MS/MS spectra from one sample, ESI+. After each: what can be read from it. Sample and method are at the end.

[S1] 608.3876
[87.043,7] "C4H7O2+" | [89.060,73] "C4H9O2+ (piece *CCOCCO)" | [131.071,11] "C6H11O3+" | [133.087,100] "C6H13O3+ (piece *CCOCCOCCO)" | [134.087,9] | [177.112,58] | [178.117,10] | [179.125,8] | [221.141,11] | [249.109,7] "C14H17O4+" | [283.171,6] "C19H23O2+" | [292.100,10] | [323.142,9] | [360.120,6] | [389.067,7] | [502.213,7] | [591.351,11] "C26H55O14+ (NH3 lost)" | [608.379,8] "precursor"
Annotation: HO-PEG13-OH, OCCOCCOCCOCCOCCOCCOCCOCCOCCOCCOCCOCCOCCO; C26H54O14, [M+NH4]+. No standard was run. RT 3.6 min.
Structure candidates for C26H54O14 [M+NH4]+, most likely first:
  HO-PEG13-OH, OCCOCCOCCOCCOCCOCCOCCOCCOCCOCCOCCOCCOCCO (0.93)
  other (0.07)

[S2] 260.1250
[86.060,26] "C4H8NO+" | [87.044,26] "C4H7O2+" | [111.055,24] "C5H7N2O+" | [112.050,6] "C4H6N3O+" | [113.059,6] | [128.082,6] "C5H10N3O+" | [129.068,7] | [146.092,100] "C5H12N3O2+" | [147.097,10] | [165.063,14] | [180.074,8] | [194.089,7] | [200.101,19] "C8H14N3O3+ (C2H4O2 lost)" | [260.123,21] "precursor"
Annotation: Composition C10H18N3O5+; not identified further. RT 0.4 min.

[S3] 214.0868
[115.055,7] "C9H7+ (C4H5NO2 lost)" | [117.056,2] | [127.054,9] "C10H7+ (C3H5NO2 lost)" | [128.053,7] | [130.065,4] | [139.058,2] | [141.070,4] | [142.064,2] | [143.072,7] | [144.081,7] | [146.060,2] | [154.065,31] "C11H8N+ (C2H4O2 lost)" | [155.069,8] | [166.067,4] | [167.073,64] | [168.080,100] "C12H10N+ (CH2O2 lost)" | [169.084,20] | [173.081,2] | [197.074,2]
Annotation: Likely formula C13H11NO2 ([M+H]+, ion C13H12NO2+). RT 3.0 min.
Structure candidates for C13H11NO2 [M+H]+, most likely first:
  5-(1H-indol-3-yl)penta-2,4-dienoic acid, O=C(O)C=CC=Cc1c[nH]c2ccccc12 (0.07)
  2-(3H-pyrrolo[1,2-a]indol-3-yl)acetic acid, O=C(O)CC1C=Cn2c1cc1ccccc12 (0.05)
  other (0.88)

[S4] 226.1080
[70.065,6] "C4H8N+" | [81.032,5] "C5H5O+" | [82.065,8] "C5H8N+" | [91.053,4] "C7H7+" | [110.102,4] | [111.033,8] | [124.037,4] | [125.070,4] | [126.055,100] "C6H8NO2+" | [127.039,23] "C6H7O3+ (C5H9NO lost)" | [127.059,7] | [135.036,4] | [135.097,4] | [164.072,7] "C9H10NO2+ (C2H6O2 lost)" | [168.071,4] | [226.111,10]
Annotation: Likely formula C11H15NO4 ([M+H]+, ion C11H16NO4+). RT 2.5 min.
Structure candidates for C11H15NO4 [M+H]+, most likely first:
  5-(3-hydroxy-2-methyl-4-oxo-1-pyridinyl)pentanoic acid, Cc1c(O)c(=O)ccn1CCCCC(=O)O (0.22)
  other (0.78)

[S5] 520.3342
[84.045,7] | [84.083,13] | [87.045,8] "C4H7O2+" | [89.060,76] "C4H9O2+ (piece *CCOCCO)" | [111.051,8] | [133.087,100] "C6H13O3+ (piece *CCOCCOCCO)" | [134.086,8] | [175.107,7] | [177.112,39] | [265.170,7] | [295.154,8] | [310.188,7] | [315.135,7] | [362.099,7] | [395.061,8] | [406.159,8] | [447.215,8] | [518.201,9]
Annotation: undecaethylene glycol, OCCOCCOCCOCCOCCOCCOCCOCCOCCOCCOCCO; C22H46O12, [M+NH4]+. No standard was run. RT 3.4 min.
Structure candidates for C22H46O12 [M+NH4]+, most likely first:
  undecaethylene glycol, OCCOCCOCCOCCOCCOCCOCCOCCOCCOCCOCCO (0.91)
  other (0.09)

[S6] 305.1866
[67.055,8] "C5H7+" | [93.069,4] | [95.085,21] "C7H11+" | [96.045,2] | [96.080,4] "C6H10N+" | [105.070,2] | [106.064,2] | [108.080,32] "C7H10N+" | [110.097,4] "C7H12N+" | [120.058,3] | [120.081,12] "C8H10N+" | [121.088,16] | [122.093,3] | [124.076,22] | [134.098,4] | [135.100,4] "C6H15O3+" | [138.091,25] "C8H12NO+" | [145.100,2] | [162.092,11] "C10H12NO+" | [166.086,13] | [167.092,6] | [180.102,100] "C10H14NO2+" | [181.105,9] | [200.142,3] | [212.128,2] | [217.169,4] "C14H21N2+ (C3H4O3 lost)" | [231.124,5] | [245.164,13] "C15H21N2O+ (C2H4O2 lost)"
Annotation: Composition C17H25N2O3+; not identified further. RT 4.0 min.

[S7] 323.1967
[95.084,9] "C7H11+" | [108.081,100] "C7H10N+" | [109.083,13] | [110.097,8] "C7H12N+" | [120.082,13] "C8H10N+" | [121.087,10] "C5H13O3+" | [124.076,33] | [134.102,5] | [138.092,22] "C8H12NO+" | [139.092,6] | [148.077,6] "C9H10NO+" | [150.093,8] "C9H12NO+" | [162.089,5] "C10H12NO+" | [165.070,4] | [166.088,12] | [167.091,5] | [168.103,27] "C9H14NO2+" | [180.102,54] "C10H14NO2+" | [181.105,9] | [232.133,6] "C14H18NO2+ (C3H9NO2 lost)" | [245.164,24] "C15H21N2O+ (C2H6O3 lost)"
Annotation: Composition C17H27N2O4+; not identified further. This ion alone may not settle the call. RT 4.0 min.

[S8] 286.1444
[103.054,17] "C8H7+" | [105.044,5] | [115.054,100] "C9H7+" | [122.095,6] "C8H12N+" | [131.051,11] "C9H7O+" | [134.093,7] | [135.044,41] "C8H7O2+" | [139.007,5] | [143.050,38] "C10H7O+" | [151.100,5] | [159.045,7] "C10H7O2+" | [171.044,31] "C11H7O2+" | [172.046,7] | [173.061,10] "C11H9O2+" | [201.054,71] "C12H9O3+ (C5H11N lost)"
Annotation: Composition C17H20NO3+; not identified further. Class: Benzodioxoles. RT 5.9 min.

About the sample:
Organism or sample type: Homo sapiens
Acquired on: maXis
Study design: Stool and serum metabolomes of patients with inflammatory bowel disease (Crohn's disease, ulcerative colitis) and healthy controls were profiled by untargeted LC-MS/MS. The design compares disease groups and sample types to find molecular signatures of Crohn's disease location and severity.
Preparation in this study: Stool extracted overnight at 4 C in 70% methanol with sulfamethoxazole standard, diluted 1:4; Kinetex C18 UPLC, Bruker maxis qTOF, positive mode, data-dependent MS2.
Sample metadata: material: feces; clinical group: Crohn's disease
Project: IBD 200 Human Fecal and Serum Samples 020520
